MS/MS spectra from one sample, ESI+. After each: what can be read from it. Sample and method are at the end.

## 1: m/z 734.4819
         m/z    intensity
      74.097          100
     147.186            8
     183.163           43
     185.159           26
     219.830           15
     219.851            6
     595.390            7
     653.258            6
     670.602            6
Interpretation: Unassigned. tR 506 s.

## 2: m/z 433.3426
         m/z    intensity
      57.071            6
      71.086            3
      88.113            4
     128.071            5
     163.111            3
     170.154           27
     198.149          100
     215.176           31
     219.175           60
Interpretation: C26H45N2O3+; most likely C26H44N2O3 as [M+H]+. No structure assigned. (p = 0.81). tR 623 s.
Fragment ions: 219.175: C15H23O+ | 215.176: C11H23N2O2+ | 198.149: C11H20NO2+ | 170.154: C10H20NO+ | 128.071: C6H10NO2+ | 57.071: C4H9+

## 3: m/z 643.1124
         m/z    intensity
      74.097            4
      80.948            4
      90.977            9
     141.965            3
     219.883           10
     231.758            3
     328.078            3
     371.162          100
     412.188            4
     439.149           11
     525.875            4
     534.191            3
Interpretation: C23H29FKN4O12S+ fits the precursor and fragments; [M+K]+ of C23H29FN4O12S. Structure not assigned. tR 787 s.

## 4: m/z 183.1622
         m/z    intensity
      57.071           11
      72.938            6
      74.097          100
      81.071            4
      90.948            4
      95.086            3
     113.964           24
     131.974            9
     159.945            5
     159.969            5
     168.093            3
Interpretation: Unknown. tR 501 s.

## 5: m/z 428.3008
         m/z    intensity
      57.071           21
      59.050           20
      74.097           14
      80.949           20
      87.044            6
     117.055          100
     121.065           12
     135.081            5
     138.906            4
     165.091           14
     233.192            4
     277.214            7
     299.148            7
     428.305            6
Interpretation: C23H42NO6+; most likely C23H38O6 as [M+NH4]+. No structure assigned. (p = 0.99). tR 628 s.
Ranked candidates for C23H38O6 [M+NH4]+: 0.17 COC(=O)COCCOCCOCCOc1ccc(C(C)(C)CC(C)(C)C)cc1 (in silico) | 0.83 something else
Fragment ions: 428.305: C23H42NO6+ (precursor) | 165.091: C10H13O2+ | 135.081: C9H11O+ | 121.065: C8H9O+ | 117.055: C5H9O3+ | 87.044: C4H7O2+ | 59.050: C3H7O+ | 57.071: C4H9+

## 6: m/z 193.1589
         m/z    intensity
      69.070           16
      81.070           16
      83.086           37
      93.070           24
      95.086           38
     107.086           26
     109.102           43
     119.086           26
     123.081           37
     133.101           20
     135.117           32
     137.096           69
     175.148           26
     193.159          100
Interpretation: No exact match. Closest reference: Nootkatone, C=C(C)C1CCC2=CC(=O)CC(C)C2(C)C1 ([M+H]+ 219.1743), shifted by -26.0157 (-C2H2). Likely C13H20O, observed as [M+H]+. Probably C2H2 fewer; the site is not known. The scaffold is a hypothesis. tR 592 s.
Fragment ions: 193.159: C13H21O+ (precursor) | 175.148: C13H19+ (H2O lost) | 137.096: C9H13O+ (C4H8 lost) | 135.117: C10H15+ (C3H6O lost) | 133.101: C10H13+ (C3H8O lost) | 123.081: C8H11O+ (C5H10 lost) | 119.086: C9H11+ (C4H10O lost) | 109.102: C8H13+ (C5H8O lost) | 107.086: C8H11+ (C5H10O lost) | 95.086: C7H11+ (C6H10O lost) | 93.070: C7H9+ | 83.086: C6H11+ | 81.070: C6H9+ | 69.070: C5H9+

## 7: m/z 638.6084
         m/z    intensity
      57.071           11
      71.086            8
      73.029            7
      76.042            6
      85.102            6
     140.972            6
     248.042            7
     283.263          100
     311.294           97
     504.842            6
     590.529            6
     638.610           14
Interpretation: The ion is C40H80NO4+. (p = 0.95). tR 790 s.
Fragment ions: 638.610: C40H80NO4+ (precursor) | 283.263: C18H35O2+ | 85.102: C6H13+ | 73.029: C3H5O2+ | 71.086: C5H11+ | 57.071: C4H9+

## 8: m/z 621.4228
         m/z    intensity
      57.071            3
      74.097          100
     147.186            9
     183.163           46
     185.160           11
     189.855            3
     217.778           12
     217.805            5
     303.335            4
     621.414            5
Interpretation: Not annotated. tR 606 s.

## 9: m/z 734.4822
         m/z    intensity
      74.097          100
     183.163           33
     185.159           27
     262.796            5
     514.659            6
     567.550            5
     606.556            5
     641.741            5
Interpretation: Unknown. tR 512 s.

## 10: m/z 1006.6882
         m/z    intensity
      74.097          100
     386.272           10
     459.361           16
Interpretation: No annotation. tR 670 s.

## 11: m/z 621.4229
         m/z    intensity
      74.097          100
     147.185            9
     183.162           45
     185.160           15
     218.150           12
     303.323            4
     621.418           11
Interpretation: Not annotated. tR 508 s.

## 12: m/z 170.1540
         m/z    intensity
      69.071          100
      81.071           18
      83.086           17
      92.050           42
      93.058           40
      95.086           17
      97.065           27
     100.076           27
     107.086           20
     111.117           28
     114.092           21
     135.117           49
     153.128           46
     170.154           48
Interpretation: Level 3: related to the [M+H-H2O]+ ion of 10-Hydroxydecanoic acid, O=C(O)CCCCCCCCCO, with +HN -O (-0.9840 Da). That gives C10H20NO+. Suggests O replaced by NH (such as acid to amide). The scaffold is a hypothesis. tR 634 s.
Fragment ions: 170.154: C10H20NO+ (precursor) | 153.128: C10H17O+ (NH3 lost) | 135.117: C10H15+ (H2O + NH3 lost) | 114.092: C6H12NO+ (C4H8 lost) | 111.117: C8H15+ (C2H5NO lost) | 107.086: C8H11+ (C2H9NO lost) | 100.076: C5H10NO+ (C5H10 lost) | 97.065: C6H9O+ (C4H11N lost) | 95.086: C7H11+ (C3H9NO lost) | 83.086: C6H11+ (C4H9NO lost) | 81.071: C6H9+ (C4H11NO lost) | 69.071: C5H9+

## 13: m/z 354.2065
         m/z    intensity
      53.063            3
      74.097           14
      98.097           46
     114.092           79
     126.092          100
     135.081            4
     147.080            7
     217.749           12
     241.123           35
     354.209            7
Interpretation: The ion is C22H28NO3+. (p = 0.94). tR 520 s.
Fragment ions: 354.209: C22H28NO3+ (precursor) | 241.123: C16H17O2+ | 147.080: C10H11O+ | 126.092: C7H12NO+ | 114.092: C6H12NO+ | 98.097: C6H12N+ | 74.097: C4H12N+

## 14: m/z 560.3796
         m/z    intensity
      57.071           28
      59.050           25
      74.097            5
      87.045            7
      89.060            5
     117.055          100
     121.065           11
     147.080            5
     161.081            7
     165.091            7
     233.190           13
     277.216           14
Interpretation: C29H54NO9+; most likely C29H50O9 as [M+NH4]+. No structure assigned. Class: Benzene and substituted derivatives. (p = 0.96). tR 622 s.
Ranked candidates for C29H50O9 [M+NH4]+: 0.22 COC(=O)COCCOCCOCCOCCOCCOCCOc1ccc(C(C)(C)CC(C)(C)C)cc1 (in silico) | 0.04 CCCCCCCCc1ccc(OCCOCCOCCOCCOCCOCCOCC(=O)OC)cc1 | 0.74 something else
Fragment ions: 233.190: C16H25O+ | 165.091: C10H13O2+ | 161.081: C7H13O4+ | 147.080: C10H11O+ | 121.065: C8H9O+ | 117.055: C5H9O3+ | 89.060: C4H9O2+ | 87.045: C4H7O2+ | 59.050: C3H7O+ | 57.071: C4H9+

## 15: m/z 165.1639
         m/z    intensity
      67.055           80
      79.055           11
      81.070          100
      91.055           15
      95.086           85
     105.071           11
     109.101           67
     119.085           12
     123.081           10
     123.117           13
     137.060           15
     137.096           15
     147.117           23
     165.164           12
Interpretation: The ion is C12H21+. (p = 1.00). tR 634 s.
Ranked candidates for C12H22O [M+H-H2O]+: 0.06 Geosmin, CC1CCCC2(C)CCCCC12O | 0.06 dodeca-3,5-dien-2-ol, CCCCCCC=CC=CC(C)O | 0.03 CCC=CC=CC(O)CCCCC (in silico) | 0.85 something else
Fragment ions: 165.164: C12H21+ (precursor) | 123.117: C9H15+ (C3H6 lost) | 109.101: C8H13+ (C4H8 lost) | 95.086: C7H11+ (C5H10 lost) | 81.070: C6H9+ (C6H12 lost) | 79.055: C6H7+ (C6H14 lost) | 67.055: C5H7+ (C7H14 lost)

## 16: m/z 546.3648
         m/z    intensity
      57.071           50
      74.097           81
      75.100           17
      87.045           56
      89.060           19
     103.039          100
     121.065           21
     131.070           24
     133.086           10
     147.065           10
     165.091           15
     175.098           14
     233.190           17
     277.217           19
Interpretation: The ion is C28H52NO9+. (p = 1.00). tR 603 s.
Fragment ions: 277.217: C18H29O2+ | 233.190: C16H25O+ | 175.098: C8H15O4+ | 165.091: C10H13O2+ | 147.065: C6H11O4+ | 133.086: C6H13O3+ | 131.070: C6H11O3+ | 121.065: C8H9O+ | 103.039: C4H7O3+ | 89.060: C4H9O2+ | 87.045: C4H7O2+ | 57.071: C4H9+

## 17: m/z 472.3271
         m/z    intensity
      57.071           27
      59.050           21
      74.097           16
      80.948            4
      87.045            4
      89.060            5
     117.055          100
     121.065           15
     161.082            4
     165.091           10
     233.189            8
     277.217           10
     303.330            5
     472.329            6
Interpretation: C25H46NO7+; most likely C25H42O7 as [M+NH4]+. No structure assigned. (p = 0.93). tR 626 s.
Ranked candidates for C25H42O7 [M+NH4]+: 0.21 COC(=O)COCCOCCOCCOCCOc1ccc(C(C)(C)CC(C)(C)C)cc1 (in silico) | 0.04 CCCCCCCCc1ccc(OCCOCCOCCOCCOCC(=O)OC)cc1 | 0.75 something else
Fragment ions: 472.329: C25H46NO7+ (precursor) | 277.217: C18H29O2+ | 165.091: C10H13O2+ | 161.082: C7H13O4+ | 121.065: C8H9O+ | 117.055: C5H9O3+ | 87.045: C4H7O2+ | 59.050: C3H7O+ | 57.071: C4H9+

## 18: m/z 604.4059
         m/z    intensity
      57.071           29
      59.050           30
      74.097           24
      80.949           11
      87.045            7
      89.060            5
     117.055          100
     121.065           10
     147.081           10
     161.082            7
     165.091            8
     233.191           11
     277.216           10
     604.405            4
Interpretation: The ion is C31H58NO10+. (p = 1.00). tR 621 s.
Fragment ions: 604.405: C31H58NO10+ (precursor) | 277.216: C18H29O2+ | 233.191: C16H25O+ | 165.091: C10H13O2+ | 161.082: C7H13O4+ | 147.081: C10H11O+ | 121.065: C8H9O+ | 117.055: C5H9O3+ | 89.060: C4H9O2+ | 87.045: C4H7O2+ | 59.050: C3H7O+ | 57.071: C4H9+

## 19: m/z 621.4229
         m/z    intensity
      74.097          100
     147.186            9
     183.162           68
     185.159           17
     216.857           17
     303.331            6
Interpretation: Not annotated. tR 536 s.

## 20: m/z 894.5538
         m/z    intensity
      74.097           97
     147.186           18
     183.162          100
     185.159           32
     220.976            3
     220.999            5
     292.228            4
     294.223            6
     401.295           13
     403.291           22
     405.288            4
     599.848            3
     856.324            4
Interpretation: Unknown. tR 651 s.

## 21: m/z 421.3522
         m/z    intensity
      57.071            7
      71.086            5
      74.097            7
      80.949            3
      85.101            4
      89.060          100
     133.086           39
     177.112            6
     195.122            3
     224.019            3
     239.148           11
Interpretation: C23H49O6+; most likely C23H48O6 as [M+H]+. No structure assigned. (p = 0.96). tR 639 s.
Ranked candidates for C23H48O6 [M+H]+: 0.48 2-[2-[2-[2-(2-tridecoxyethoxy)ethoxy]ethoxy]ethoxy]ethanol, CCCCCCCCCCCCCOCCOCCOCCOCCOCCO | 0.52 something else
Fragment ions: 71.086: C5H11+ | 57.071: C4H9+

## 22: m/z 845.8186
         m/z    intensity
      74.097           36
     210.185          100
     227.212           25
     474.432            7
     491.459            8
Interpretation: No annotation. tR 735 s.

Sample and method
Source given for the study: environmental samples
Instrument: Q Exactive HF
Preparation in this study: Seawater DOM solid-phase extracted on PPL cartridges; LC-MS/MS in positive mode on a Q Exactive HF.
This injection: method: LC-MS/MS positive mode, Q Exactive HF; setting: incubation experiment E2; material: seawater dissolved organic matter; extract: PPL solid-phase extraction
Data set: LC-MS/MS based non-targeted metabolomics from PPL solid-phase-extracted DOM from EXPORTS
Tags: DOM, LC-MS/MS
